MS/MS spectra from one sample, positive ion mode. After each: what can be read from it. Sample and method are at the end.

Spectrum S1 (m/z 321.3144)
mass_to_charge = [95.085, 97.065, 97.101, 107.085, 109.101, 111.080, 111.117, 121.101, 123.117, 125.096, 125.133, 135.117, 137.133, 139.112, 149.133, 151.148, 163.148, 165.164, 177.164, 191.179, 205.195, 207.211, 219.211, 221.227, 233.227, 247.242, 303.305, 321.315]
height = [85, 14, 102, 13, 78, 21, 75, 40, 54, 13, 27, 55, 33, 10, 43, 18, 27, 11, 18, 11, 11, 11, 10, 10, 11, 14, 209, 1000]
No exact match. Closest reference: Lactobacillic acid, CCCCCCC1CC1CCCCCCCCCC(=O)O ([M+H-H2O]+ 279.2682), shifted by +42.0470 (+C3H6). Ion formula C22H41O+. Elutes at 13.7 min.
Peak formulas, by exact mass: 321.315 = C22H41O+ (precursor) | 303.305 = C22H39+ (loss of H2O) | 247.242 = C18H31+ (loss of C4H10O) | 233.227 = C17H29+ (loss of C5H12O) | 221.227 = C16H29+ | 219.211 = C16H27+ | 207.211 = C15H27+ | 205.195 = C15H25+ | 191.179 = C14H23+ | 177.164 = C13H21+ | 165.164 = C12H21+ | 163.148 = C12H19+ | 151.148 = C11H19+ | 149.133 = C11H17+ | 139.112 = C9H15O+ | 137.133 = C10H17+ | 135.117 = C10H15+ | 125.133 = C9H17+ | 125.096 = C8H13O+ | 123.117 = C9H15+ | 121.101 = C9H13+ | 111.117 = C8H15+ | 111.080 = C7H11O+ | 109.101 = C8H13+ | 107.085 = C8H11+ | 97.101 = C7H13+ | 97.065 = C6H9O+ | 95.085 = C7H11+

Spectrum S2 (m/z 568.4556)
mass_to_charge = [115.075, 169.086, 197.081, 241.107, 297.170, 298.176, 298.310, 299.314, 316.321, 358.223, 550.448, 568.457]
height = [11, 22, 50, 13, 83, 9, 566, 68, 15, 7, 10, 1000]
Ion C33H62NO6+; neutral C33H61NO6, RDBE 4; structure open. Elutes at 15.9 min.
Peak formulas, by exact mass: 568.457 = C33H62NO6+ (precursor) | 298.310 = C19H40NO+ | 297.170 = C16H25O5+ | 197.081 = C10H13O4+

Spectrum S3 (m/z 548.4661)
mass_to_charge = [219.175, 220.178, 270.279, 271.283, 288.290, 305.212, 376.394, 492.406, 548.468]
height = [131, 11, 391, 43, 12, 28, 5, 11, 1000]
Formula only (level 4): ion C34H62NO4+; adduct uncertain. Elutes at 14.6 min.
Peak formulas, by exact mass: 548.468 = C34H62NO4+ (precursor) | 305.212 = C19H29O3+ | 270.279 = C17H36NO+ | 219.175 = C15H23O+

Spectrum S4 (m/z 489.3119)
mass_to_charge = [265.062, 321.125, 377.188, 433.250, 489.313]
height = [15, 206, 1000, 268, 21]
Likely formula C29H45O4P ([M+H]+, ion C29H46O4P+). Confidence 0.92. Elutes at 12.6 min.
Peak formulas, by exact mass: 489.313 = C29H46O4P+ (precursor) | 433.250 = C25H38O4P+ (loss of C4H8) | 377.188 = C21H30O4P+ | 321.125 = C17H22O4P+
Structure candidates for C29H45O4P [M+H]+, most likely first: bis(2,4-ditert-butylphenyl) methyl phosphate, COP(=O)(Oc1ccc(C(C)(C)C)cc1C(C)(C)C)Oc1ccc(C(C)(C)C)cc1C(C)(C)C: 0.37 | not listed: 0.63

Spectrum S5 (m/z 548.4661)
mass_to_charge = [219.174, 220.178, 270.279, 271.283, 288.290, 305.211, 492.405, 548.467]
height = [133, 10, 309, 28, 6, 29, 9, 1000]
The ion is best explained as C34H62NO4+. Elutes at 15.2 min.
Peak formulas, by exact mass: 548.467 = C34H62NO4+ (precursor) | 305.211 = C19H29O3+ | 270.279 = C17H36NO+ | 219.174 = C15H23O+

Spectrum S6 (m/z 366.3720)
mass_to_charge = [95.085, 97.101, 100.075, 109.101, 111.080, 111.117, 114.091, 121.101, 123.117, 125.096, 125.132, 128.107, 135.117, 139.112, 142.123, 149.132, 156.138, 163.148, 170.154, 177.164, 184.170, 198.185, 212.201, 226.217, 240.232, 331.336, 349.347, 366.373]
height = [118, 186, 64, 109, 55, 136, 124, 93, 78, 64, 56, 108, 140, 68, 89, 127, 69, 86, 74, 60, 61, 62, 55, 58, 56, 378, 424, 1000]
Likely formula C24H47NO ([M+H]+, ion C24H48NO+). Likely class: Fatty Acyls. Confidence 0.98. Elutes at 16.3 min.
Peak formulas, by exact mass: 366.373 = C24H48NO+ (precursor) | 349.347 = C24H45O+ (loss of NH3) | 331.336 = C24H43+ (loss of H2O + NH3) | 240.232 = C15H30NO+ | 226.217 = C14H28NO+ | 212.201 = C13H26NO+ | 198.185 = C12H24NO+ | 184.170 = C11H22NO+ | 177.164 = C13H21+ | 170.154 = C10H20NO+ | 163.148 = C12H19+ | 156.138 = C9H18NO+ | 149.132 = C11H17+ | 142.123 = C8H16NO+ | 139.112 = C9H15O+ | 135.117 = C10H15+ | 128.107 = C7H14NO+ | 125.132 = C9H17+ | 125.096 = C8H13O+ | 123.117 = C9H15+ | 121.101 = C9H13+ | 114.091 = C6H12NO+ | 111.117 = C8H15+ | 111.080 = C7H11O+ | 109.101 = C8H13+ | 100.075 = C5H10NO+ | 97.101 = C7H13+ | 95.085 = C7H11+

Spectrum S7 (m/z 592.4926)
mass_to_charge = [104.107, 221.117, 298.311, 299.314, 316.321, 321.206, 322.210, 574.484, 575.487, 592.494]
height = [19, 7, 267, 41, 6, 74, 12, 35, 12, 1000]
Level 4: C36H65NO5 | [M+H]+. Elutes at 14.3 min.
Peak formulas, by exact mass: 592.494 = C36H66NO5+ (precursor) | 574.484 = C36H64NO4+ (loss of H2O) | 321.206 = C19H29O4+ | 298.311 = C19H40NO+ | 104.107 = C5H14NO+

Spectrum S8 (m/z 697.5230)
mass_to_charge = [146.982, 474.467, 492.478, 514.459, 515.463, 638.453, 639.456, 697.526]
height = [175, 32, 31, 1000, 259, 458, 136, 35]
[M+Na]+ of SM 32:1;O2, C37H75N2O6P. Confidence 0.96. Elutes at 15.7 min.
Peak formulas, by exact mass: 697.526 = C37H75N2NaO6P+ (precursor) | 638.453 = C34H66NNaO6P+ (loss of C3H9N) | 146.982 = C2H5NaO4P+

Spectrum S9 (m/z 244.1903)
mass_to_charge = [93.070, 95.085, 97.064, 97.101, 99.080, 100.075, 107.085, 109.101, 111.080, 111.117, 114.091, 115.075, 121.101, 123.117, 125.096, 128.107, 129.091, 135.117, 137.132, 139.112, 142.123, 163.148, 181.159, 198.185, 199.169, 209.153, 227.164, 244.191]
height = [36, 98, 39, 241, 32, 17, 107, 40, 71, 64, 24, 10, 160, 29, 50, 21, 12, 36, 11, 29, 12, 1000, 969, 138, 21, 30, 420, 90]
Composition C13H26NO3+; not identified further. Confidence 1.00. Elutes at 10.2 min.
Peak formulas, by exact mass: 244.191 = C13H26NO3+ (precursor) | 227.164 = C13H23O3+ (loss of NH3) | 198.185 = C12H24NO+ (loss of CH2O2) | 181.159 = C12H21O+ (loss of CH5NO2) | 163.148 = C12H19+ (loss of CH7NO3) | 125.096 = C8H13O+ | 121.101 = C9H13+ | 111.117 = C8H15+ | 111.080 = C7H11O+ | 107.085 = C8H11+ | 97.101 = C7H13+ | 95.085 = C7H11+

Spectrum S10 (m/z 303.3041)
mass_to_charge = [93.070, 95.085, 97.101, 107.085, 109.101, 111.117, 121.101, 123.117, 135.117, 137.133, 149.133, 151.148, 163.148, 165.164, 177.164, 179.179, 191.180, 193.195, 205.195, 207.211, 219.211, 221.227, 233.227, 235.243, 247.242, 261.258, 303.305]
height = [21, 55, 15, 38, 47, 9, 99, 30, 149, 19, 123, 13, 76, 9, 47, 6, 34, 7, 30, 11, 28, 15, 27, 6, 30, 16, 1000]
Composition C22H39+; not identified further. Possibly formed in the source. Confidence 1.00. Elutes at 13.7 min.
Peak formulas, by exact mass: 303.305 = C22H39+ (precursor) | 261.258 = C19H33+ (loss of C3H6) | 247.242 = C18H31+ (loss of C4H8) | 235.243 = C17H31+ (loss of C5H8) | 233.227 = C17H29+ (loss of C5H10) | 221.227 = C16H29+ (loss of C6H10) | 219.211 = C16H27+ (loss of C6H12) | 207.211 = C15H27+ (loss of C7H12) | 205.195 = C15H25+ (loss of C7H14) | 193.195 = C14H25+ | 191.180 = C14H23+ | 179.179 = C13H23+ | 177.164 = C13H21+ | 165.164 = C12H21+ | 163.148 = C12H19+ | 151.148 = C11H19+ | 149.133 = C11H17+ | 137.133 = C10H17+ | 135.117 = C10H15+ | 123.117 = C9H15+ | 121.101 = C9H13+ | 111.117 = C8H15+ | 109.101 = C8H13+ | 107.085 = C8H11+ | 97.101 = C7H13+ | 95.085 = C7H11+ | 93.070 = C7H9+

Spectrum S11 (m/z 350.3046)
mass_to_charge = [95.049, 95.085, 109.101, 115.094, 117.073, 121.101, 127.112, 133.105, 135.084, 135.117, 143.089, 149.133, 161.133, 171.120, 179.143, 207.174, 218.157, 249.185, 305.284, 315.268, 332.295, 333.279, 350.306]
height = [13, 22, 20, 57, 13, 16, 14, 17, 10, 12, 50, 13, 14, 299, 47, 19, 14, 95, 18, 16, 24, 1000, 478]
Composition C22H40NO2+; not identified further. Confidence 0.99. Elutes at 10.4 min.
Peak formulas, by exact mass: 350.306 = C22H40NO2+ (precursor) | 333.279 = C22H37O2+ (loss of NH3) | 249.185 = C16H25O2+ | 179.143 = C12H19O+

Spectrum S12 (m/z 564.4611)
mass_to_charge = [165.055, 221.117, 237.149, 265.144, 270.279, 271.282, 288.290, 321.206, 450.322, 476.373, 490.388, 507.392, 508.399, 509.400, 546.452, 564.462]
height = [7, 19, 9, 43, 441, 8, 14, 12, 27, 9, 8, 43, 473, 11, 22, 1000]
Ion C34H62NO5+; neutral C34H61NO5, RDBE 5; structure open. Elutes at 13.4 min.
Peak formulas, by exact mass: 564.462 = C34H62NO5+ (precursor) | 546.452 = C34H60NO4+ (loss of H2O) | 508.399 = C30H54NO5+ (loss of C4H8) | 450.322 = C26H44NO5+ | 270.279 = C17H36NO+ | 265.144 = C15H21O4+

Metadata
Species: Homo sapiens
Method: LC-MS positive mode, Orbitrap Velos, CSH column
Extract: modified Folch chloroform/methanol
Material: plasma
Project: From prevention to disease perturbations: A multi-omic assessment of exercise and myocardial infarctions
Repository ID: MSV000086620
